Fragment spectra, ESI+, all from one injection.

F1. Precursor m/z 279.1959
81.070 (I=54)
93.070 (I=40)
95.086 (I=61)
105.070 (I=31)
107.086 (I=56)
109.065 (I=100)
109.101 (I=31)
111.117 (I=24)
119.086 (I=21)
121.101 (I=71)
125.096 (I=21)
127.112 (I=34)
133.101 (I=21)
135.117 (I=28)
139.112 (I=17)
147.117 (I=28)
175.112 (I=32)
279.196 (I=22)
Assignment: Level 3: related to the [M+H]+ ion of 1-methyl-4-(6-methylhept-5-en-2-yl)-2,3-dioxabicyclo[2.2.2]oct-5-ene, CC(C)=CCCC(C)C12C=CC(C)(CC1)OO2, with +C2H2O (+42.0106 Da). 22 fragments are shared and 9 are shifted. So [M+H]+ of C17H26O3. The link is tentative. Observed at 5.0 min.
Annotated peaks: 279.196: C17H27O3+ (precursor); 175.112: C12H15O+; 147.117: C11H15+; 139.112: C9H15O+; 135.117: C10H15+; 133.101: C10H13+; 119.086: C9H11+; 109.101: C8H13+; 109.065: C7H9O+; 107.086: C8H11+; 105.070: C8H9+; 95.086: C7H11+; 93.070: C7H9+; 81.070: C6H9+

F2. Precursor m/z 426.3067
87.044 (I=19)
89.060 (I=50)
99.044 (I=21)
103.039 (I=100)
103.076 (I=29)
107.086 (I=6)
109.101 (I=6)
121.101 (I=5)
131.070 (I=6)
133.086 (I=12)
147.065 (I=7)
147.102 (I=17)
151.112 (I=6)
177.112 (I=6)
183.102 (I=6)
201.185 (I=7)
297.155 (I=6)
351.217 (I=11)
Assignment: Ion C20H44NO8+, likely [M+NH4]+ of C20H40O8; structure open. Observed at 5.2 min.
Possible structures for C20H40O8 [M+NH4]+ (probability): CCCCCCCCOCCOCCOCCOCCOCCOCC(=O)O, p=0.26; none of these, p=0.74
Annotated peaks: 297.155: C12H25O8+; 201.185: C12H25O2+; 183.102: C10H15O3+; 177.112: C8H17O4+; 151.112: C10H15O+; 147.102: C7H15O3+; 147.065: C6H11O4+; 133.086: C6H13O3+; 131.070: C6H11O3+; 109.101: C8H13+; 107.086: C8H11+; 103.076: C5H11O2+; 103.039: C4H7O3+; 99.044: C5H7O2+; 89.060: C4H9O2+; 87.044: C4H7O2+

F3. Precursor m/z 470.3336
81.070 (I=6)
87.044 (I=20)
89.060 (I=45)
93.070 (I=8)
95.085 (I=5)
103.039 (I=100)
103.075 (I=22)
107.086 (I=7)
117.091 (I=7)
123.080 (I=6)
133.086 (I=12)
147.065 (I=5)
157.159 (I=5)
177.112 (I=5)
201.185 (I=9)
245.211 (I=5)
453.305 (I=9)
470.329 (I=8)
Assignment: Ion C22H48NO9+, likely [M+NH4]+ of C22H44O9; structure open. Observed at 5.2 min.
Possible structures for C22H44O9 [M+NH4]+ (probability): CCCCCCCCOCCOCCOCCOCCOCCOCCOCC(=O)O, p=0.47; none of these, p=0.53
Annotated peaks: 470.329: C22H48NO9+ (precursor); 453.305: C22H45O9+ (loss of NH3); 245.211: C14H29O3+; 201.185: C12H25O2+; 177.112: C8H17O4+; 157.159: C10H21O+; 147.065: C6H11O4+; 133.086: C6H13O3+; 117.091: C6H13O2+; 107.086: C8H11+; 103.075: C5H11O2+; 103.039: C4H7O3+; 95.085: C7H11+; 93.070: C7H9+; 89.060: C4H9O2+; 87.044: C4H7O2+; 81.070: C6H9+

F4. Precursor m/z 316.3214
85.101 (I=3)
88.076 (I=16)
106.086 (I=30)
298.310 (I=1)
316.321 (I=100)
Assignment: Ion formula C19H42NO2+; adduct and structure open. Observed at 5.5 min.
Annotated peaks: 316.321: C19H42NO2+ (precursor); 298.310: C19H40NO+ (loss of H2O); 85.101: C6H13+

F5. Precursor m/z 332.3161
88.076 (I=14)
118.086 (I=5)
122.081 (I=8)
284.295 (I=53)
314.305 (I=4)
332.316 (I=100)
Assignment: Ion C19H42NO3+, likely [M+H]+ of C19H41NO3; structure open. Observed at 5.7 min.
Possible structures for C19H41NO3 [M+H]+ (probability): CCCCCCCCCCCCCCC[N+]([O-])(CCO)CCO (in silico), p=0.20; none of these, p=0.80
Annotated peaks: 332.316: C19H42NO3+ (precursor); 314.305: C19H40NO2+ (loss of H2O); 284.295: C18H38NO+ (loss of CH4O2); 122.081: C4H12NO3+; 118.086: C5H12NO2+; 88.076: C4H10NO+

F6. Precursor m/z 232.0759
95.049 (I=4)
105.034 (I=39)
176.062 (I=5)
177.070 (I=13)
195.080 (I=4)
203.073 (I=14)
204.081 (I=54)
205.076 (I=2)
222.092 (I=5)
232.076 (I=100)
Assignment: Ion formula C16H10NO+; adduct and structure open. Observed at 7.3 min.
Annotated peaks: 232.076: C16H10NO+ (precursor); 204.081: C15H10N+ (loss of CO); 203.073: C15H9N+•; 177.070: C14H9+ (loss of C2HNO); 105.034: C7H5O+

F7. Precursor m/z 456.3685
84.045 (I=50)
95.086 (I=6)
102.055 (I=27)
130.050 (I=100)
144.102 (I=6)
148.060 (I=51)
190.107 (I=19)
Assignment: Ion formula C26H50NO5+; adduct and structure open. Observed at 7.9 min.
Annotated peaks: 190.107: C8H16NO4+; 148.060: C5H10NO4+; 144.102: C7H14NO2+; 130.050: C5H8NO3+; 102.055: C4H8NO2+; 95.086: C7H11+; 84.045: C4H6NO+

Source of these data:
Species named by the depositors: Homo sapiens
Acquired on: Q Exactive
Preparation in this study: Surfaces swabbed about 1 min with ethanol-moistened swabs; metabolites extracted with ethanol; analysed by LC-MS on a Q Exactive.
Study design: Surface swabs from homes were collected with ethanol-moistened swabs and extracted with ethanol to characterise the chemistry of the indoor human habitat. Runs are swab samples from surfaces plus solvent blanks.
Material: surface swab
Setting: house
Extract: ethanol
Data set: Homechem LCMS data
Tags: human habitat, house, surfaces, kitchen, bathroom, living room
